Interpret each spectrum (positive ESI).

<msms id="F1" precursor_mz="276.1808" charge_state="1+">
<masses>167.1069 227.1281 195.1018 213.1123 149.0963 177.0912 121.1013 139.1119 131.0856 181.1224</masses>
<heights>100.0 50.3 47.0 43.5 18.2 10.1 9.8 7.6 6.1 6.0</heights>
<annotation>"C10H15O2+ loss of C3H11NO3" "C12H19O4+ loss of CH7NO" "C11H15O3+ loss of C2H11NO2" "C11H17O4+ loss of C2H9NO" "C10H13O+ loss of C3H13NO4" "C11H13O2+ loss of C2H13NO3" "C9H13+ loss of C4H13NO5" "C9H15O+ loss of C4H11NO4" "C10H11+ loss of C3H15NO5" "C11H17O2+ loss of C2H9NO3"</annotation>
</msms>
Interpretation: Ion C13H26NO5+, likely [M+NH4]+ of C13H22O5; structure open. (p = 1.00). Retention time: 8.1 min.
Possible structures for C13H22O5 [M+NH4]+ (probability): 0.43 dimethyl 4-oxoundecanedioate, COC(=O)CCCCCCC(=O)CCC(=O)OC | 0.09 dimethyl 6-oxoundecanedioate, COC(=O)CCCCC(=O)CCCCC(=O)OC | 0.06 dimethyl 5-oxoundecanedioate, COC(=O)CCCCCC(=O)CCCC(=O)OC | 0.06 dimethyl 2-(4-oxobutyl)heptanedioate, COC(=O)CCCCC(CCCC=O)C(=O)OC | 0.36 something else

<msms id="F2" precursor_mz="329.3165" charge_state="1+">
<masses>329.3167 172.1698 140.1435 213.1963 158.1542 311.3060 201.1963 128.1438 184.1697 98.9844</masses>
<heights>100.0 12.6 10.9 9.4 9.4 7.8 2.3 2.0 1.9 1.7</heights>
<annotation>"C19H41N2O2+ precursor" "C10H22NO+ loss of C9H19NO" "C9H18N+ loss of C10H23NO2" "C12H25N2O+ loss of C7H16O" "C9H20NO+ loss of C10H21NO" "C19H39N2O+ loss of H2O" "C11H25N2O+ loss of C8H16O" "C8H18N+" "C11H22NO+ loss of C8H19NO" ""</annotation>
</msms>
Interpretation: Ion C19H41N2O2+, likely [M+H]+ of C19H40N2O2; structure open. Likely class: Carboxylic acids and derivatives. (p = 0.94). Retention time: 7.9 min.
Possible structures for C19H40N2O2 [M+H]+ (probability): 0.11 CCCCCCCCNC(=O)CCNCCC(O)CCCCC (in silico) | 0.89 something else

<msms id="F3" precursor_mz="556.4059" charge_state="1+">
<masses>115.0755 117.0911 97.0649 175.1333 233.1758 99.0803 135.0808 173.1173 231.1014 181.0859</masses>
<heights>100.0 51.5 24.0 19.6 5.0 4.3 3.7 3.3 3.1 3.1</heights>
<annotation>"C6H11O2+" "C6H13O2+" "C6H9O+" "C9H19O3+" "C12H25O4+" "C6H11O+" "" "" "" ""</annotation>
</msms>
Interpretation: Ion C27H58NO10+, likely [M+NH4]+ of C27H54O10; structure open. (p = 0.94). Retention time: 8.6 min.

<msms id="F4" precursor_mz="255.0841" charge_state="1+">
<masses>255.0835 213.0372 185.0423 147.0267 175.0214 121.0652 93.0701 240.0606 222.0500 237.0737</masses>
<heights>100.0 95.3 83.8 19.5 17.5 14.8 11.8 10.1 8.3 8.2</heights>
<annotation>"C16H15OS+ precursor" "C13H9OS+ loss of C3H6" "C12H9S+ loss of C4H6O" "C9H7S+ loss of C7H8O" "C10H7OS+ loss of C6H8" "C8H9O+ loss of C8H6S" "C7H9+ loss of C9H6OS" "C15H12OS+•" "" "C16H13S+ loss of H2O"</annotation>
</msms>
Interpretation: Ion formula C16H15OS+; adduct and structure open. (p = 1.00). Retention time: 8.5 min.

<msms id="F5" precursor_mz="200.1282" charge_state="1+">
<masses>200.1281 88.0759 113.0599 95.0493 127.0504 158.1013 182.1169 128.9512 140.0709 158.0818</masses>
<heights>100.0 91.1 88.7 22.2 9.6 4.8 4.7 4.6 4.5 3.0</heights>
<annotation>"C10H18NO3+ precursor" "C4H10NO+ loss of C6H8O2" "C6H9O2+ loss of C4H9NO" "C6H7O+ loss of C4H11NO2" "" "" "C10H16NO2+ loss of H2O" "" "C7H10NO2+ loss of C3H8O" ""</annotation>
</msms>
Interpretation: Ion formula C10H18NO3+; adduct and structure open. (p = 1.00). Retention time: 1.1 min.

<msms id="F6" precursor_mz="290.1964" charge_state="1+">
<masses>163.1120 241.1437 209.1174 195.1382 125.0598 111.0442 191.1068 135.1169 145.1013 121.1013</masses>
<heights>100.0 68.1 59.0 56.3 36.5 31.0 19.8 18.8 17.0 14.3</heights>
<annotation>"C11H15O+ loss of C3H13NO4" "C13H21O4+ loss of CH7NO" "C12H17O3+ loss of C2H11NO2" "C12H19O2+ loss of C2H9NO3" "C7H9O2+ loss of C7H19NO3" "C6H7O2+ loss of C8H21NO3" "C12H15O2+ loss of C2H13NO3" "C10H15+ loss of C4H13NO5" "C11H13+ loss of C3H15NO5" "C9H13+ loss of C5H15NO5"</annotation>
</msms>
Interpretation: Ion formula C14H28NO5+; adduct and structure open. (p = 1.00). Retention time: 8.4 min.

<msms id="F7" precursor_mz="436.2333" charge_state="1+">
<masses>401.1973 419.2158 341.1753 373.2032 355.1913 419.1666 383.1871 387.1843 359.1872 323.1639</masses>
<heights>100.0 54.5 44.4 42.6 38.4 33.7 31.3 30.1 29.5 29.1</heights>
<annotation>"C23H29O6+ loss of H2O + NH3" "" "C21H25O4+ loss of C2H9NO3" "" "C22H27O4+ loss of CH7NO3" "" "" "" "" "C21H23O3+ loss of C2H11NO4"</annotation>
</msms>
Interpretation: Ion C23H34NO7+, likely [M+NH4]+ of C23H30O7; structure open. (p = 0.94). Retention time: 7.8 min.

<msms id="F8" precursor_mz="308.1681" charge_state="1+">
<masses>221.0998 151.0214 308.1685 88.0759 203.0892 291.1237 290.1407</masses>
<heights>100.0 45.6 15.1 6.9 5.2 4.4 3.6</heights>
<annotation>"C13H17OS+ loss of C4H9NO" "C8H7OS+ loss of C9H19NO" "C17H26NO2S+ precursor" "C4H10NO+" "C13H15S+ loss of C4H11NO2" "" ""</annotation>
</msms>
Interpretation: Ion formula C17H26NO2S+; adduct and structure open. (p = 0.97). Retention time: 5.3 min.

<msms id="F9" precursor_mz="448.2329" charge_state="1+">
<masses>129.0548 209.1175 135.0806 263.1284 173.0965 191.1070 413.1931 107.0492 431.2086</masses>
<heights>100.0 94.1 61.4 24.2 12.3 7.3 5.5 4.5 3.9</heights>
<annotation>"C6H9O3+" "C12H17O3+" "C9H11O+" "C15H19O4+ loss of C9H15NO3" "C12H13O+" "C12H15O2+" "" "C7H7O+" ""</annotation>
</msms>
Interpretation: Ion C24H34NO7+, likely [M+NH4]+ of C24H30O7; structure open. Likely class: Benzene and substituted derivatives. (p = 0.98). Retention time: 8.2 min.
Possible structures for C24H30O7 [M+NH4]+ (probability): 0.20 C=CC(=O)OCC(O)COc1ccc(C(C)(C)c2ccc(OCC(O)CO)cc2)cc1 (in silico) | 0.80 something else

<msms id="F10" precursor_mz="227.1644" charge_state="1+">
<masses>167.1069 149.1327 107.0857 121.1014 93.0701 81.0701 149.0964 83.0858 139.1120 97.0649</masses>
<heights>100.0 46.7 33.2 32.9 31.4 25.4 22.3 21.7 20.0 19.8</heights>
<annotation>"C10H15O2+ loss of C3H8O" "C11H17+ loss of C2H6O3" "C8H11+ loss of C5H12O3" "C9H13+ loss of C4H10O3" "C7H9+ loss of C6H14O3" "C6H9+ loss of C7H14O3" "C10H13O+ loss of C3H10O2" "C6H11+ loss of C7H12O3" "C9H15O+ loss of C4H8O2" "C6H9O+ loss of C7H14O2"</annotation>
</msms>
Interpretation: Ion formula C13H23O3+; adduct and structure open. (p = 1.00). Retention time: 8.1 min.

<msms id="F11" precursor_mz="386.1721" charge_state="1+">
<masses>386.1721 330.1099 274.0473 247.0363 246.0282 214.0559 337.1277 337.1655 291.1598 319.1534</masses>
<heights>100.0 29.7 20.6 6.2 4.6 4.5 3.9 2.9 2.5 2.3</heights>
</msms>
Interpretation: Not annotated. Retention time: 8.2 min.

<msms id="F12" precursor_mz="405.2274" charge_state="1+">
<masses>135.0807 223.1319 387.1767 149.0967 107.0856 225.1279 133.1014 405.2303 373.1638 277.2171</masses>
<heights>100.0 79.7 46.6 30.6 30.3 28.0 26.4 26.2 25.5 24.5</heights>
<annotation>"C9H11O+" "" "" "C10H13O+" "C8H11+" "C16H17O+ loss of C7H16O5" "C10H13+" "C23H33O6+ precursor" "" "C18H29O2+ loss of C5H4O4"</annotation>
</msms>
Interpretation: Ion formula C23H33O6+; adduct and structure open. (p = 0.92). Retention time: 8.1 min.

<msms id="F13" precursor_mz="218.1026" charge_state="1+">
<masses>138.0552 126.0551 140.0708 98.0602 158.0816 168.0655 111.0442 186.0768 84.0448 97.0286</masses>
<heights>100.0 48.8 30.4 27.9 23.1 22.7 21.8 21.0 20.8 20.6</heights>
<annotation>"C7H8NO2+ loss of C2H8O3" "C6H8NO2+ loss of C3H8O3" "C7H10NO2+ loss of C2H6O3" "C5H8NO+ loss of C4H8O4" "C7H12NO3+ loss of C2H4O2" "C8H10NO3+ loss of CH6O2" "C6H7O2+ loss of C3H9NO3" "C8H12NO4+ loss of CH4O" "C4H6NO+ loss of C5H10O4" "C5H5O2+ loss of C4H11NO3"</annotation>
</msms>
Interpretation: Ion formula C9H16NO5+; adduct and structure open. (p = 1.00). Retention time: 0.9 min.

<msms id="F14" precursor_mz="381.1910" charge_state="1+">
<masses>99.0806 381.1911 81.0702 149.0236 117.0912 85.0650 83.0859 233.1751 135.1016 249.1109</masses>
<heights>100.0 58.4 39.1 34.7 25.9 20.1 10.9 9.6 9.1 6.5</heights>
<annotation>"C6H11O+" "C20H29O7+ precursor" "C6H9+" "C8H5O3+" "C6H13O2+" "C5H9O+" "C6H11+" "C12H25O4+ loss of C8H4O3" "C6H15O3+" ""</annotation>
</msms>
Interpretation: Ion C20H29O7+, likely [M+H]+ of C20H28O7; structure open. (p = 0.84). Retention time: 8.4 min.

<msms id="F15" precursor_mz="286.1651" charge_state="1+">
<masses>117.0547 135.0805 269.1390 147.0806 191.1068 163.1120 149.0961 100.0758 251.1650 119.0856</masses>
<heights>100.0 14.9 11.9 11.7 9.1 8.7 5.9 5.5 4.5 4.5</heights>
<annotation>"C5H9O3+ loss of C9H15NO2" "C9H11O+ loss of C5H13NO4" "C14H21O5+ loss of NH3" "C10H11O+ loss of C4H13NO4" "C12H15O2+ loss of C2H9NO3" "C11H15O+ loss of C3H9NO4" "C10H13O+ loss of C4H11NO4" "" "" "C9H11+ loss of C5H13NO5"</annotation>
</msms>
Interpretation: Ion formula C14H24NO5+; adduct and structure open. (p = 0.99). Retention time: 8.6 min.

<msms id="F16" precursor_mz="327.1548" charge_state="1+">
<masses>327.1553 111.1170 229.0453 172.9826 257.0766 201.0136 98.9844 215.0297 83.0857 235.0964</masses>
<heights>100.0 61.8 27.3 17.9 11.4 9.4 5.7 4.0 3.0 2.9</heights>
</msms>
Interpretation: No confident match or formula. Retention time: 7.4 min.

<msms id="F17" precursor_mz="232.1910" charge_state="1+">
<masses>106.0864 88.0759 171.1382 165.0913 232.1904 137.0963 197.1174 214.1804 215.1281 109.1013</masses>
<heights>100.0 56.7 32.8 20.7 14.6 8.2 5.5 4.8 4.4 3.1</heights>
<annotation>"C4H12NO2+ loss of C8H14O" "C4H10NO+ loss of C8H16O2" "C10H19O2+ loss of C2H7NO" "" "C12H26NO3+ precursor" "C9H13O+ loss of C3H13NO2" "" "C12H24NO2+ loss of H2O" "" ""</annotation>
</msms>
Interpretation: Ion formula C12H26NO3+; adduct and structure open. Likely class: Fatty Acyls. (p = 1.00). Retention time: 6.3 min.

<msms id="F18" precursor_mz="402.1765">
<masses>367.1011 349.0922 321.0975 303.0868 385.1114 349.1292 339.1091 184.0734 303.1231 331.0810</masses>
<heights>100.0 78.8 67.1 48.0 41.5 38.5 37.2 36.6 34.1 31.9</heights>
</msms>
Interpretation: Unknown. Retention time: 2.2 min.

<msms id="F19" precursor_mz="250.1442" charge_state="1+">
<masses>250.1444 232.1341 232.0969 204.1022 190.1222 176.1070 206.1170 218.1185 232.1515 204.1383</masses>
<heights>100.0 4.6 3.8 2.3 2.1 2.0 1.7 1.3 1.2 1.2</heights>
<annotation>"C14H20NO3+ precursor" "C14H18NO2+ loss of H2O" "" "C12H14NO2+ loss of C2H6O" "C12H16NO+ loss of C2H4O2" "C11H14NO+ loss of C3H6O2" "C12H16NO2+ loss of C2H4O" "C13H16NO2+ loss of CH4O" "" "C13H18NO+ loss of CH2O2"</annotation>
</msms>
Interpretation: Ion formula C14H20NO3+; adduct and structure open. (p = 0.95). Retention time: 0.7 min.

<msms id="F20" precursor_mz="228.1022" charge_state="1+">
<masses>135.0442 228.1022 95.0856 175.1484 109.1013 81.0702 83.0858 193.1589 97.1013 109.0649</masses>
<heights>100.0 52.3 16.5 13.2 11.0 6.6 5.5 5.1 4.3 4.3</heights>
<annotation>"C8H7O2+ loss of C6H7N" "C14H14NO2+ precursor" "" "" "" "C6H9+ loss of C8H5NO2" "" "" "" "C7H9O+ loss of C7H5NO"</annotation>
</msms>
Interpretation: Ion formula C14H14NO2+; adduct and structure open. (p = 1.00). Retention time: 8.2 min.

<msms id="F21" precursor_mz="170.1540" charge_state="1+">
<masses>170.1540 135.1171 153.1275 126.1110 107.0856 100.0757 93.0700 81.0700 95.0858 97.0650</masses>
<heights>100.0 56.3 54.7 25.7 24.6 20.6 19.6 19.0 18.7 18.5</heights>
<annotation>"C10H20NO+ precursor" "C10H15+ loss of H2O + NH3" "C10H17O+ loss of NH3" "" "C8H11+ loss of C2H9NO" "C5H10NO+ loss of C5H10" "C7H9+ loss of C3H11NO" "C6H9+ loss of C4H11NO" "C7H11+ loss of C3H9NO" "C6H9O+ loss of C4H11N"</annotation>
</msms>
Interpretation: Ion formula C10H20NO+; adduct and structure open. (p = 1.00). Retention time: 7.3 min.

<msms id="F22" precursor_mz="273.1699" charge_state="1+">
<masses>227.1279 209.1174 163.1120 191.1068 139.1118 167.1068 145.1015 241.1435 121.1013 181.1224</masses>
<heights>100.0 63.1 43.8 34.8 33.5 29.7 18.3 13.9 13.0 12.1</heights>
<annotation>"C12H19O4+ loss of C2H6O" "C12H17O3+ loss of C2H8O2" "C11H15O+ loss of C3H10O4" "C12H15O2+ loss of C2H10O3" "C9H15O+ loss of C5H10O4" "C10H15O2+ loss of C4H10O3" "C11H13+ loss of C3H12O5" "C13H21O4+ loss of CH4O" "C9H13+ loss of C5H12O5" "C11H17O2+ loss of C3H8O3"</annotation>
</msms>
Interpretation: Ion C14H25O5+, likely [M+H]+ of C14H24O5; structure open. (p = 1.00). Retention time: 8.7 min.

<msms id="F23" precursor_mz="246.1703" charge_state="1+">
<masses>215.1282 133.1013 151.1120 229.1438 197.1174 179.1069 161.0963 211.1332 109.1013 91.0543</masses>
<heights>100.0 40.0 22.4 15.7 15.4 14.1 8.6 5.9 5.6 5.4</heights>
<annotation>"C11H19O4+ loss of CH5N" "C10H13+ loss of C2H11NO4" "C10H15O+ loss of C2H9NO3" "C12H21O4+ loss of NH3" "C11H17O3+ loss of CH7NO" "C11H15O2+ loss of CH9NO2" "C11H13O+ loss of CH11NO3" "C12H19O3+ loss of H2O + NH3" "C8H13+ loss of C4H11NO4" "C7H7+ loss of C5H17NO4"</annotation>
</msms>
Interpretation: Ion formula C12H24NO4+; adduct and structure open. (p = 1.00). Retention time: 7.8 min.

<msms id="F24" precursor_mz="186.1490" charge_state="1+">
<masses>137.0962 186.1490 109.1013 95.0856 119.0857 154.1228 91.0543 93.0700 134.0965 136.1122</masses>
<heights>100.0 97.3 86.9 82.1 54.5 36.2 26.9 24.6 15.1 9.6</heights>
<annotation>"C9H13O+ loss of CH7NO" "C10H20NO2+ precursor" "C8H13+ loss of C2H7NO2" "C7H11+ loss of C3H9NO2" "C9H11+ loss of CH9NO2" "C9H16NO+ loss of CH4O" "C7H7+ loss of C3H13NO2" "C7H9+ loss of C3H11NO2" "" "C9H14N+ loss of CH6O2"</annotation>
</msms>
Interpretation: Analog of gabapentin (NCC1(CC(=O)O)CCCCC1); mass difference +14.0157, +CH2. (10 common, 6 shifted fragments) So [M+H]+ of C10H19NO2. The link is tentative. Retention time: 5.7 min.

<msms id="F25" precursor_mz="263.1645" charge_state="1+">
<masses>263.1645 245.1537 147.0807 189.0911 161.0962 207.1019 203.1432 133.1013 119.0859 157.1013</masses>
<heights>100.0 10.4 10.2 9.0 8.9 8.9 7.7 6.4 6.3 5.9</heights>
<annotation>"C16H23O3+ precursor" "C16H21O2+ loss of H2O" "C10H11O+ loss of C6H12O2" "C12H13O2+ loss of C4H10O" "C11H13O+ loss of C5H10O2" "" "C14H19O+ loss of C2H4O2" "C10H13+ loss of C6H10O3" "C9H11+ loss of C7H12O3" "C12H13+ loss of C4H10O3"</annotation>
</msms>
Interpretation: Level 3: related to the [M+H]+ ion of Damsin, C=C1C(=O)OC2C1CCC(C)C1CCC(=O)C12C, with +CH2 (+14.0157 Da). (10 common, 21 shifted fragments) Ion C16H23O3+, neutral C16H22O3. The link is tentative. Retention time: 7.8 min.

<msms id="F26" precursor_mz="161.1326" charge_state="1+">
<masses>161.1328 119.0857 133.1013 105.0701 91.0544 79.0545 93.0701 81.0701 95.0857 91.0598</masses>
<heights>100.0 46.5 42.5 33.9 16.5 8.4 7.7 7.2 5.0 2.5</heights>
<annotation>"C12H17+ precursor" "C9H11+ loss of C3H6" "C10H13+ loss of C2H4" "C8H9+ loss of C4H8" "C7H7+ loss of C5H10" "C6H7+ loss of C6H10" "C7H9+ loss of C5H8" "C6H9+ loss of C6H8" "C7H11+ loss of C5H6" ""</annotation>
</msms>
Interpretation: Ion formula C12H17+; adduct and structure open. (p = 0.99). Retention time: 8.4 min.

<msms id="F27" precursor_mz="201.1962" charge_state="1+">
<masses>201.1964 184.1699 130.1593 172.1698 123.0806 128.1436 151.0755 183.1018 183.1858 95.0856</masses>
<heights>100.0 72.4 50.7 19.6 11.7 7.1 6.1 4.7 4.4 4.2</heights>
<annotation>"C11H25N2O+ precursor" "C11H22NO+ loss of NH3" "C8H20N+ loss of C3H5NO" "C10H22NO+ loss of CH3N" "" "C8H18N+ loss of C3H7NO" "" "" "C11H23N2+ loss of H2O" "C7H11+ loss of C4H14N2O"</annotation>
</msms>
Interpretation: Ion C11H25N2O+, likely [M+H]+ of C11H24N2O; structure open. Likely class: Carboxylic acids and derivatives. (p = 0.99). Retention time: 5.4 min.
Possible structures for C11H24N2O [M+H]+ (probability): 0.46 3-amino-N-octylpropanamide, CCCCCCCCNC(=O)CCN | 0.54 something else

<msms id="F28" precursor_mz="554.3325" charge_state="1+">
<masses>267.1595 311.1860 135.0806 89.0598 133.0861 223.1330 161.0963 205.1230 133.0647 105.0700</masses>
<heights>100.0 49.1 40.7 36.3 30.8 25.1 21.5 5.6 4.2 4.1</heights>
<annotation>"C15H23O4+" "C17H27O5+" "C9H11O+" "C4H9O2+" "C6H13O3+" "C13H19O3+" "C11H13O+" "C13H17O2+" "C9H9O+" "C8H9+"</annotation>
</msms>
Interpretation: Ion C29H48NO9+, likely [M+NH4]+ of C29H44O9; structure open. Likely class: Benzene and substituted derivatives. (p = 0.96). Retention time: 8.3 min.
Possible structures for C29H44O9 [M+NH4]+ (probability): 0.16 CC(C)(c1ccc(OCCOCCOCCO)cc1)c1ccc(OCCOCCOCCOCCO)cc1 (in silico) | 0.06 CC(C)(c1ccc(OCCOCCOCCO)cc1)c1ccc(OCCOCCOCCO)c(CCO)c1 | 0.78 something else

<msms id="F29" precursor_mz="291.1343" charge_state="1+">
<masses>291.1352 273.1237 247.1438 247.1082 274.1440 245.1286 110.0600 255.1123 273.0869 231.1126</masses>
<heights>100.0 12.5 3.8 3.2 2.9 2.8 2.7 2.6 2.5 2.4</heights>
<annotation>"C15H19N2O4+ precursor" "C15H17N2O3+ loss of H2O" "C14H19N2O2+ loss of CO2" "C13H15N2O3+ loss of C2H4O" "" "C14H17N2O2+ loss of CH2O2" "C6H8NO+ loss of C9H11NO3" "C15H15N2O2+ loss of 2 H2O" "" "C13H15N2O2+ loss of C2H4O2"</annotation>
</msms>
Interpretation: Ion formula C15H19N2O4+; adduct and structure open. (p = 0.98). Retention time: 1.9 min.

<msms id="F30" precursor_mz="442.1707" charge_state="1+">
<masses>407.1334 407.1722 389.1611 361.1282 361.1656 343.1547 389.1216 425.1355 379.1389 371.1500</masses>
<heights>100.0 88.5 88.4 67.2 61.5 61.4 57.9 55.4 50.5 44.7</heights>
<annotation>"C20H23O9+ loss of H2O + NH3" "" "" "C19H21O7+ loss of CH7NO3" "" "" "" "" "C19H23O8+ loss of CH5NO2" ""</annotation>
</msms>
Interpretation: Ion C20H28NO10+, likely [M+NH4]+ of C20H24O10; structure open. (p = 0.95). Retention time: 4.8 min.

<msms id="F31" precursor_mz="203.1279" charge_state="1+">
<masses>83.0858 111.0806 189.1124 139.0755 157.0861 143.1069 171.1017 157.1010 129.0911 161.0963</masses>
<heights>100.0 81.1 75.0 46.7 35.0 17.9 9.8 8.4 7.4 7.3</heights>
<annotation>"C6H11+ loss of C4H8O4" "C7H11O+ loss of C3H8O3" "C9H17O4+ loss of CH2" "C8H11O2+ loss of C2H8O2" "C8H13O3+ loss of C2H6O" "C8H15O2+ loss of C2H4O2" "C9H15O3+ loss of CH4O" "" "C7H13O2+ loss of C3H6O2" ""</annotation>
</msms>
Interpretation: Ion C10H19O4+, likely [M+H]+ of C10H18O4; structure open. Likely class: Fatty Acyls. (p = 0.99). Retention time: 8.2 min.
Possible structures for C10H18O4 [M+H]+ (probability): 0.18 8-ethoxy-8-oxooctanoic acid, CCOC(=O)CCCCCCC(=O)O | 0.13 Dimethyl suberate, COC(=O)CCCCCCC(=O)OC | 0.09 Sebacic acid, O=C(O)CCCCCCCCC(=O)O | 0.08 COC(=O)CCCCCCCC(=O)O | 0.52 something else

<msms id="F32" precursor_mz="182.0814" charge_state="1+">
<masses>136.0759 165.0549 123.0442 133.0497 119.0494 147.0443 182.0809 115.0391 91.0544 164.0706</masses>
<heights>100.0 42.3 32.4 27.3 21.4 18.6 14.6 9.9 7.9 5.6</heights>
<annotation>"C8H10NO+ loss of CH2O2" "C9H9O3+ loss of NH3" "C7H7O2+ loss of C2H5NO" "" "C8H7O+ loss of CH5NO2" "C9H7O2+ loss of H2O + NH3" "C9H12NO3+ precursor" "" "C7H7+ loss of C2H5NO3" ""</annotation>
</msms>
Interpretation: C9H11NO3, seen as [M+H]+. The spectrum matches Tyrosine, NC(Cc1ccc(O)cc1)C(=O)O (MSI level 2). Belongs to Organic acids and derivatives / Carboxylic acids and derivatives. Retention time: 0.9 min.

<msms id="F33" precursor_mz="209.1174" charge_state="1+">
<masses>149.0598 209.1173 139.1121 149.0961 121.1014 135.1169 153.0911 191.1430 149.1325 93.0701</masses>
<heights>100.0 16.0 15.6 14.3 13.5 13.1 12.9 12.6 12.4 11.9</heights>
<annotation>"C9H9O2+ loss of C3H8O" "C12H17O3+ precursor" "C9H15O+ loss of C3H2O2" "C10H13O+ loss of C2H4O2" "C9H13+ loss of C3H4O3" "C10H15+ loss of C2H2O3" "C9H13O2+ loss of C3H4O" "" "" "C7H9+ loss of C5H8O3"</annotation>
</msms>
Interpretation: Ion formula C12H17O3+; adduct and structure open. (p = 0.99). Retention time: 8.7 min.

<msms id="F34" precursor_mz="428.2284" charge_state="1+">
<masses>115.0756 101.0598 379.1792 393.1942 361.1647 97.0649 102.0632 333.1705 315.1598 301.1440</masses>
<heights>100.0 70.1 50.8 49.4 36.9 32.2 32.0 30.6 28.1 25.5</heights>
<annotation>"C6H11O2+" "C5H9O2+" "" "" "C20H25O6+ loss of CH9NO2" "C6H9O+" "" "C19H25O5+ loss of C2H9NO3" "C19H23O4+ loss of C2H11NO4" "C18H21O4+ loss of C3H13NO4"</annotation>
</msms>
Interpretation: Ion C21H34NO8+, likely [M+NH4]+ of C21H30O8; structure open. (p = 0.96). Retention time: 7.9 min.

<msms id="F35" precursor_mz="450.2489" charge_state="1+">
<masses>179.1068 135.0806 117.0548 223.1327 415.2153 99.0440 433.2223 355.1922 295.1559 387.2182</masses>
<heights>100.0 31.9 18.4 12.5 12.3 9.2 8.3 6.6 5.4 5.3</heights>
<annotation>"C11H15O2+" "C9H11O+" "C5H9O3+" "C13H19O3+" "" "C5H7O2+" "C24H33O7+ loss of NH3" "" "" "C23H31O5+ loss of CH5NO2"</annotation>
</msms>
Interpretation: Ion C24H36NO7+, likely [M+NH4]+ of C24H32O7; structure open. (p = 0.93). Retention time: 8.5 min.

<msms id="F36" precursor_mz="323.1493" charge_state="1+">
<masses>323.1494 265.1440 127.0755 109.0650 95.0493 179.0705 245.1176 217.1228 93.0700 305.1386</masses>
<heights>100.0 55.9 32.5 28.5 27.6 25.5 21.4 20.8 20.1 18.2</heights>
<annotation>"C17H23O6+ precursor" "C15H21O4+ loss of C2H2O2" "C7H11O2+ loss of C10H12O4" "C7H9O+" "C6H7O+" "C10H11O3+ loss of C7H12O3" "C15H17O3+ loss of C2H6O3" "C14H17O2+ loss of C3H6O4" "C7H9+" "C17H21O5+ loss of H2O"</annotation>
</msms>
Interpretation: Ion C17H23O6+, likely [M+H]+ of C17H22O6; structure open. (p = 0.84). Retention time: 7.5 min.

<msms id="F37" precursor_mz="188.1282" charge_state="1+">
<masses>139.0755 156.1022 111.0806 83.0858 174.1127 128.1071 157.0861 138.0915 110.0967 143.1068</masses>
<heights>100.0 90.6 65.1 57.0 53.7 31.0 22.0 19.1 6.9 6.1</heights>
<annotation>"C8H11O2+ loss of CH7NO" "C8H14NO2+ loss of CH4O" "C7H11O+ loss of C2H7NO2" "C6H11+ loss of C3H7NO3" "C8H16NO3+ loss of CH2" "C7H14NO+ loss of C2H4O2" "C8H13O3+ loss of CH5N" "C8H12NO+ loss of CH6O2" "C7H12N+ loss of C2H6O3" "C8H15O2+ loss of CH3NO"</annotation>
</msms>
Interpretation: Ion C9H18NO3+, likely [M+H]+ of C9H17NO3; structure open. Likely class: Fatty Acyls. (p = 0.93). Retention time: 4.5 min.
Possible structures for C9H17NO3 [M+H]+ (probability): 0.35 methyl 8-amino-8-oxooctanoate, COC(=O)CCCCCCC(N)=O | 0.04 9-amino-9-oxononanoic acid, NC(=O)CCCCCCCC(=O)O | 0.61 something else

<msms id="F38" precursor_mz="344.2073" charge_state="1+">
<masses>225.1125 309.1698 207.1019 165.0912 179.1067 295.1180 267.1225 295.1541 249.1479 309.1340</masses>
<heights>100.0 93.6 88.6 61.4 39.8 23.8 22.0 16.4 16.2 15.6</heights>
<annotation>"C12H17O4+ loss of C5H13NO2" "C17H25O5+ loss of H2O + NH3" "" "C10H13O2+ loss of C7H17NO4" "C11H15O2+ loss of C6H15NO4" "" "C14H19O5+ loss of C3H11NO" "C16H23O5+ loss of CH7NO" "C15H21O3+ loss of C2H9NO3" ""</annotation>
</msms>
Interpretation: Ion C17H30NO6+, likely [M+NH4]+ of C17H26O6; structure open. (p = 0.94). Retention time: 7.7 min.

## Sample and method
Source given for the study: Ocean Environmental Samples
Instrument: Q Exactive
Method: Q Exactive
Title: 220420 EcoHABMBARI0421 EnvMetabOrbi
